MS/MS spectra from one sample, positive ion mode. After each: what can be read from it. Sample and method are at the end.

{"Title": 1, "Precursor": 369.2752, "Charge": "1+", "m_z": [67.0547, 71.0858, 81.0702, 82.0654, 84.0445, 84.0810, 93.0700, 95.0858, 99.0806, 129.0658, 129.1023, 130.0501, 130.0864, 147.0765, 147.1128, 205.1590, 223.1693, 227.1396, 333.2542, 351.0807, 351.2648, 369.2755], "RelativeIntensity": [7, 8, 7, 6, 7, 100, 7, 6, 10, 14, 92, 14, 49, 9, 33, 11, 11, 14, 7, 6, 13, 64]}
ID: Level 3: related to FA 12:2 amide of lysine, with +C2H4O (+44.0262 Da). So [M+H]+ of C20H36N2O4. The link is tentative. tR 264 s.
Fragment ions: 67.0547 = C5H7+; 81.0702 = C6H9+; 84.0810 = C5H10N+; 93.0700 = C7H9+; 95.0858 = C7H11+; 99.0806 = C6H11O+; 129.1023 = C6H13N2O+; 130.0864 = C6H12NO2+; 147.1128 = C6H15N2O2+; 205.1590 = C14H21O+; 223.1693 = C14H23O2+; 333.2542 = C20H33N2O2+ (loss of 2 H2O); 351.2648 = C20H35N2O3+ (loss of H2O); 369.2755 = C20H37N2O4+ precursor

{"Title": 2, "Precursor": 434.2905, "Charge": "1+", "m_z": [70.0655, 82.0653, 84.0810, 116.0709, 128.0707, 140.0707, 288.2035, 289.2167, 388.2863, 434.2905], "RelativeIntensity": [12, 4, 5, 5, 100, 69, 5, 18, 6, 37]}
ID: Ion formula C25H40NO5+; adduct and structure open. tR 267 s.
Fragment ions: 70.0655 = C4H8N+; 82.0653 = C5H8N+; 84.0810 = C5H10N+; 116.0709 = C5H10NO2+; 128.0707 = C6H10NO2+; 140.0707 = C7H10NO2+; 289.2167 = C19H29O2+; 434.2905 = C25H40NO5+ precursor

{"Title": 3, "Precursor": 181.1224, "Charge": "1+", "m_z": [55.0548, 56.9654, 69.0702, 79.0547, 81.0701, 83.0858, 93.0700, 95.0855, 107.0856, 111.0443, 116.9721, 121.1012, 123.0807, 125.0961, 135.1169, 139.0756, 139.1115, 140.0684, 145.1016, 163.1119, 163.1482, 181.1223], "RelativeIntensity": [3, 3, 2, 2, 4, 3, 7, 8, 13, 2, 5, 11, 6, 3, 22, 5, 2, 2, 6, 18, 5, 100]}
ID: Level 2: Dihydroactinidiolide | C11H16O2 | [M+H]+ | CC1(C)CCCC2(C)OC(=O)C=C12. (Organoheterocyclic compounds > Benzofurans). tR 265 s.
Fragment ions: 55.0548 = C4H7+; 69.0702 = C5H9+; 79.0547 = C6H7+; 81.0701 = C6H9+; 83.0858 = C6H11+ (loss of C5H6O2); 93.0700 = C7H9+ (loss of C4H8O2); 95.0855 = C7H11+ (loss of C4H6O2); 107.0856 = C8H11+ (loss of C3H6O2); 111.0443 = C6H7O2+ (loss of C5H10); 121.1012 = C9H13+ (loss of C2H4O2); 123.0807 = C8H11O+ (loss of C3H6O); 135.1169 = C10H15+ (loss of CH2O2); 139.0756 = C8H11O2+ (loss of C3H6); 145.1016 = C11H13+ (loss of 2 H2O); 163.1119 = C11H15O+ (loss of H2O); 181.1223 = C11H17O2+ precursor

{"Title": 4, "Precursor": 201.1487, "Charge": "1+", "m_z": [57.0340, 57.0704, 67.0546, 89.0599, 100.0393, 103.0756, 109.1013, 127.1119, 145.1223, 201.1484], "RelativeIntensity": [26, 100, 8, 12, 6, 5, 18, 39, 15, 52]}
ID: Ion formula C11H21O3+; adduct and structure open. tR 263 s.
Fragment ions: 57.0340 = C3H5O+; 57.0704 = C4H9+; 67.0546 = C5H7+; 103.0756 = C5H11O2+ (loss of C6H10O); 109.1013 = C8H13+ (loss of C3H8O3); 127.1119 = C8H15O+ (loss of C3H6O2); 145.1223 = C8H17O2+ (loss of C3H4O); 201.1484 = C11H21O3+ precursor

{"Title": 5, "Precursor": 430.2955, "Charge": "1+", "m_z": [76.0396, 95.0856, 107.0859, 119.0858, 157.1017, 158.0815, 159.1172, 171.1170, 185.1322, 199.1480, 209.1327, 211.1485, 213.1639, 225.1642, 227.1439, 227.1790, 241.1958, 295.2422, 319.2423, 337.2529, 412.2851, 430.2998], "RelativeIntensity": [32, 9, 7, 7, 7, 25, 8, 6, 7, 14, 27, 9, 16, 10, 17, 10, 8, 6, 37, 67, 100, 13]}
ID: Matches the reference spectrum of glycocholic acid. Formula C26H43NO6, ion [M+H-2H2O]+, structure CC(CCC(=O)NCC(=O)O)C1CCC2C3C(O)CC4CC(O)CCC4(C)C3CC(O)C12C. tR 271 s.
Fragment ions: 76.0396 = C2H6NO2+; 95.0856 = C7H11+; 107.0859 = C8H11+; 119.0858 = C9H11+; 157.1017 = C12H13+; 158.0815 = C7H12NO3+ from *C(C)CCC(=O)NCC(=O)O; 159.1172 = C12H15+; 171.1170 = C13H15+; 185.1322 = C14H17+; 199.1480 = C15H19+; 209.1327 = C16H17+; 211.1485 = C16H19+; 213.1639 = C16H21+; 225.1642 = C17H21+; 227.1439 = C16H19O+; 227.1790 = C17H23+; 241.1958 = C18H25+; 295.2422 = C22H31+; 319.2423 = C24H31+; 337.2529 = C24H33O+ (loss of C2H7NO3); 412.2851 = C26H38NO3+ (loss of H2O); 430.2998 = C26H40NO4+ precursor

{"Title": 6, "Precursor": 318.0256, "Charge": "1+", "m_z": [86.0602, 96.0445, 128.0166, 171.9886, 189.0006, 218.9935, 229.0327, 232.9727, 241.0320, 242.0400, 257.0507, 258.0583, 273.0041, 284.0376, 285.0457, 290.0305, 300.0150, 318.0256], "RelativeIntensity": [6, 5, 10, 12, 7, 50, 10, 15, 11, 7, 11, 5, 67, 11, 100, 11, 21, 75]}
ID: Ion formula probably C15H12NO3S2+. tR 268 s.
Fragment ions: 96.0445 = C5H6NO+; 128.0166 = C5H6NOS+; 171.9886 = C6H6NOS2+; 218.9935 = C11H7OS2+ (loss of C4H5NO2); 229.0327 = C13H9O2S+ (loss of C2H3NOS); 241.0320 = C14H9O2S+ (loss of CH3NOS); 257.0507 = C14H11NO2S+•; 258.0583 = C14H12NO2S+ (loss of COS); 273.0041 = C14H9O2S2+ (loss of CH3NO); 284.0376 = C15H10NO3S+ (loss of H2S); 285.0457 = C15H11NO3S+•; 290.0305 = C14H12NO2S2+ (loss of CO); 300.0150 = C15H10NO2S2+ (loss of H2O); 318.0256 = C15H12NO3S2+ precursor

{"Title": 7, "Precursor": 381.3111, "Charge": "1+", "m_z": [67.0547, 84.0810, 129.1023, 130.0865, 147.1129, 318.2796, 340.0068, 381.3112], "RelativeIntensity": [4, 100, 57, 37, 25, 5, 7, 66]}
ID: Likely formula C22H40N2O3 ([M+H]+, ion C22H41N2O3+). Class: Carboxylic acids and derivatives. tR 269 s.
Fragment ions: 67.0547 = C5H7+; 84.0810 = C5H10N+; 129.1023 = C6H13N2O+; 130.0865 = C6H12NO2+; 147.1129 = C6H15N2O2+; 318.2796 = C21H36NO+ (loss of CH5NO2); 381.3112 = C22H41N2O3+ precursor

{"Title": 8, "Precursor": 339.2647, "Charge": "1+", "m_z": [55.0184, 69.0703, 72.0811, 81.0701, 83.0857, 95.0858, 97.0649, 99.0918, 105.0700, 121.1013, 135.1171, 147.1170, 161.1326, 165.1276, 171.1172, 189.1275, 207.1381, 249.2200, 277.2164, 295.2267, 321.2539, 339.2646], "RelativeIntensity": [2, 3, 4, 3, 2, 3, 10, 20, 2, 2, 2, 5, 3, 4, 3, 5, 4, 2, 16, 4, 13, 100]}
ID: Ion formula probably C19H35N2O3+. tR 264 s.
Fragment ions: 55.0184 = C3H3O+; 69.0703 = C5H9+; 72.0811 = C4H10N+; 81.0701 = C6H9+; 83.0857 = C6H11+; 95.0858 = C7H11+; 97.0649 = C6H9O+; 99.0918 = C5H11N2+; 105.0700 = C8H9+; 121.1013 = C9H13+; 135.1171 = C10H15+; 147.1170 = C11H15+; 161.1326 = C12H17+; 165.1276 = C11H17O+; 171.1172 = C13H15+; 207.1381 = C13H19O2+; 277.2164 = C18H29O2+ (loss of CH6N2O); 295.2267 = C18H31O3+ (loss of CH4N2); 321.2539 = C19H33N2O2+ (loss of H2O); 339.2646 = C19H35N2O3+ precursor

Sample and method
Species named by the depositors: Bacteria
Instrument: Q Exactive
Strain: JB182
Dataset: Cheese culture extracts 20190516
